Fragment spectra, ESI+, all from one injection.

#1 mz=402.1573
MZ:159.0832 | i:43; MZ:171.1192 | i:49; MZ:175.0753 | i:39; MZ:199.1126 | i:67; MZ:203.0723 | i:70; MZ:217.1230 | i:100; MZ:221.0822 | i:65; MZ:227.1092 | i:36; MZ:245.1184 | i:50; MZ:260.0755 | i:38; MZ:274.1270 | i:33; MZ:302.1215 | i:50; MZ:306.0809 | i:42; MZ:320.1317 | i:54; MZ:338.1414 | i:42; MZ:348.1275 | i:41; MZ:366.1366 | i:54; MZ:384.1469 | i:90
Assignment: Likely formula C18H27NO7S ([M+H]+, ion C18H28NO7S+). Estimated probability 0.93. RT = 3.0 min.
Assigned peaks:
- 175.0753 C11H11O2+
- 199.1126 C14H15O+
- 203.0723 C12H11O3+ (C6H17NO4S lost)
- 217.1230 C14H17O2+ (C4H11NO5S lost)
- 221.0822 C12H13O4+ (C6H15NO3S lost)
- 227.1092 C15H15O2+ (C3H13NO5S lost)
- 245.1184 C15H17O3+ (C3H11NO4S lost)
- 274.1270 C16H20NOS+ (C2H8O6 lost)
- 302.1215 C17H20NO2S+ (CH8O5 lost)
- 306.0809 C15H16NO4S+ (C3H12O3 lost)
- 320.1317 C17H22NO3S+ (CH6O4 lost)
- 348.1275 C18H22NO4S+ (3 H2O lost)
- 366.1366 C18H24NO5S+ (2 H2O lost)
- 384.1469 C18H26NO6S+ (H2O lost)

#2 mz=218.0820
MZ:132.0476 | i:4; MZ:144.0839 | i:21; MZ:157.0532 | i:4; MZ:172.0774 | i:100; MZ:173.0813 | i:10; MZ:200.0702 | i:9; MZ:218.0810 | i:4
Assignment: Likely formula C12H11NO3 ([M+H]+, ion C12H12NO3+). Estimated probability 0.94. RT = 3.2 min.
Assigned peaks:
- 172.0774 C11H10NO+ (CH2O2 lost)
- 200.0702 C12H10NO2+ (H2O lost)
- 218.0810 C12H12NO3+ (precursor)

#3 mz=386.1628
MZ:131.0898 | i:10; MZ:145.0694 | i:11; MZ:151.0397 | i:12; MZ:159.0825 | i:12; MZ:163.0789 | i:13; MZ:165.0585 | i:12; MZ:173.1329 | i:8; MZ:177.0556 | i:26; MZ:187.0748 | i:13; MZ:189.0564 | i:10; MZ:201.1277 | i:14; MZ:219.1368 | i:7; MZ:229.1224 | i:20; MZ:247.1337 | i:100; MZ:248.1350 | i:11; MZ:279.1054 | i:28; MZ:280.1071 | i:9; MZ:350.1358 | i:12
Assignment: Composition C18H28NO6S+; not identified further. Estimated probability 0.93. RT = 3.4 min.
Assigned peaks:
- 131.0898 C7H15S+
- 145.0694 C7H13OS+
- 151.0397 C8H7O3+
- 159.0825 C11H11O+
- 163.0789 C7H15O2S+
- 165.0585 C6H13O3S+
- 173.1329 C13H17+
- 177.0556 C10H9O3+
- 189.0564 C11H9O3+ (C7H19NO3S lost)
- 201.1277 C14H17O+ (C4H11NO5S lost)
- 229.1224 C15H17O2+ (C3H11NO4S lost)
- 247.1337 C15H19O3+ (C3H9NO3S lost)
- 279.1054 C15H19O3S+ (C3H9NO3 lost)

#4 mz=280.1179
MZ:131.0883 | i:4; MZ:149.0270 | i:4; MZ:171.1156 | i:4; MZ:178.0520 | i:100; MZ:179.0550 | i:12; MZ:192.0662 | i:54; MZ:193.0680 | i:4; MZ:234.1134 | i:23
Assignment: Likely formula C14H17NO5 ([M+H]+, ion C14H18NO5+). Class: Carboxylic acids and derivatives. Estimated probability 0.96. RT = 3.6 min.
Assigned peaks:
- 178.0520 C9H8NO3+ (C5H10O2 lost)
- 192.0662 C10H10NO3+ (C4H8O2 lost)
- 234.1134 C13H16NO3+ (CH2O2 lost)
Structure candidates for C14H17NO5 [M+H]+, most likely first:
- CC(C)CC(C(=O)O)N1Cc2c(O)cc(O)cc2C1=O (in silico), p=0.22
- none of these, p=0.78

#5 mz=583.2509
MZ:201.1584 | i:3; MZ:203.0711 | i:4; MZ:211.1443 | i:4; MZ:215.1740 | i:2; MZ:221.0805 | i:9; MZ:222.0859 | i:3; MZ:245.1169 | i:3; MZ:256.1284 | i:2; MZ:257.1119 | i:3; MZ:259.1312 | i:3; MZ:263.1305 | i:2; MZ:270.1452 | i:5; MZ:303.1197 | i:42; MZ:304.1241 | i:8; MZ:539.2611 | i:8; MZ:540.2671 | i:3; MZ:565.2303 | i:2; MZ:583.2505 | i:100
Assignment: Composition C30H40NaO10+; not identified further. Class: Prenol lipids. Estimated probability 0.99. RT = 5.3 min.
Assigned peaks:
- 203.0711 C12H11O3+
- 259.1312 C14H20NaO3+
- 263.1305 C15H19O4+
- 539.2611 C29H40NaO8+ (CO2 lost)
- 583.2505 C30H40NaO10+ (precursor)

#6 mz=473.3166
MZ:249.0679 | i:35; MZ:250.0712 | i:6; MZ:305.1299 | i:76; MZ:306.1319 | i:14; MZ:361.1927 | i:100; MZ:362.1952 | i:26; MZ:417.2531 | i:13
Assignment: Likely formula C29H45O3P ([M+H]+, ion C29H46O3P+). Class: Benzene and substituted derivatives. Estimated probability 0.94. RT = 8.5 min.
Assigned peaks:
- 249.0679 C13H14O3P+
- 305.1299 C17H22O3P+ (C12H24 lost)
- 361.1927 C21H30O3P+ (C8H16 lost)
Structure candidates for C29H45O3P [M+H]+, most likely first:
- CC(C)(C)c1ccc(OP(C)(=O)Oc2ccc(C(C)(C)C)cc2C(C)(C)C)c(C(C)(C)C)c1, p=0.25
- bis(2,4-ditert-butylphenyl) methyl phosphite, COP(Oc1ccc(C(C)(C)C)cc1C(C)(C)C)Oc1ccc(C(C)(C)C)cc1C(C)(C)C, p=0.14
- Cc1cc(C(C)(C)C)c(OP(O)Oc2ccc(C(C)(C)C)cc2C(C)(C)C)c(C(C)(C)C)c1, p=0.11
- none of these, p=0.50

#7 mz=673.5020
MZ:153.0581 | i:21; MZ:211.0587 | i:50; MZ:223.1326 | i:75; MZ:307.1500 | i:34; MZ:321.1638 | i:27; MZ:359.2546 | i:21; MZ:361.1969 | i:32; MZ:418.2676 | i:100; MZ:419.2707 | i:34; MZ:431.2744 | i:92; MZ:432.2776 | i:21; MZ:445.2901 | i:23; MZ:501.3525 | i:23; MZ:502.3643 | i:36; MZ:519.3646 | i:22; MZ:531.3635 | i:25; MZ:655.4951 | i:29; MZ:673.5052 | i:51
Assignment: Formula only (level 4): C35H61FN10O2, [M+H]+. RT = 9.1 min.
Assigned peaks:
- 153.0581 C6H6FN4+
- 359.2546 C19H31N6O+
- 418.2676 C19H32N9O2+
- 531.3635 C27H44FN8O2+ (C8H18N2 lost)
- 655.4951 C35H60FN10O+ (H2O lost)
- 673.5052 C35H62FN10O2+ (precursor)

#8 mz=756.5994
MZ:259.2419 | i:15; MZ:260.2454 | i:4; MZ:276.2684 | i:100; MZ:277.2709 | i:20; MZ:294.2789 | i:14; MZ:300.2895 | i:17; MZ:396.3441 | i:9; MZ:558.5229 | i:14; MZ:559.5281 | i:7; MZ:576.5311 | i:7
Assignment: Likely formula C43H81NO9 ([M+H]+, ion C43H82NO9+). Class: Sphingolipids. Estimated probability 1.00. RT = 9.3 min.
Assigned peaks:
- 259.2419 C19H31+
- 276.2684 C19H34N+
- 294.2789 C19H36NO+
- 300.2895 C18H38NO2+

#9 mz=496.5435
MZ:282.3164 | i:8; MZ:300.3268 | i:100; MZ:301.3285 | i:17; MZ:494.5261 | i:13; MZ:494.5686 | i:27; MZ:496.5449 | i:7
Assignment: Composition C33H70NO+; not identified further. Estimated probability 1.00. RT = 10.6 min.
Assigned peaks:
- 282.3164 C19H40N+
- 300.3268 C19H42NO+ (C14H28 lost)
- 496.5449 C33H70NO+ (precursor)

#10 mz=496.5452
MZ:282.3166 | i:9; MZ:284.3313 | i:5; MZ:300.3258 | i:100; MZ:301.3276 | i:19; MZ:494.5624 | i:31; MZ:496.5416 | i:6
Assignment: Composition C33H70NO+; not identified further. Estimated probability 1.00. RT = 10.6 min.
Assigned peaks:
- 282.3166 C19H40N+
- 284.3313 C19H42N+
- 300.3258 C19H42NO+ (C14H28 lost)

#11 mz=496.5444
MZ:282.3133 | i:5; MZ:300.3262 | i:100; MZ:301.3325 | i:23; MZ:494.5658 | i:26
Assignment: Composition C33H70NO+; not identified further. Estimated probability 1.00. RT = 11.1 min.
Assigned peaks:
- 300.3262 C19H42NO+ (C14H28 lost)

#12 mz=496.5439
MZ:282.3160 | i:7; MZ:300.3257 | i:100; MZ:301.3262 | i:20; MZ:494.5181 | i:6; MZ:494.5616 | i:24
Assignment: Composition C33H70NO+; not identified further. Estimated probability 1.00. RT = 11.2 min.
Assigned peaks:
- 282.3160 C19H40N+
- 300.3257 C19H42NO+ (C14H28 lost)

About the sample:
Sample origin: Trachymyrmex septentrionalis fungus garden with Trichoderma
Acquired on: impact
Sample metadata: extract: dichloromethane-methanol 2:1; treatment: Trichoderma sp. JKS1884; material: fungus garden
Study: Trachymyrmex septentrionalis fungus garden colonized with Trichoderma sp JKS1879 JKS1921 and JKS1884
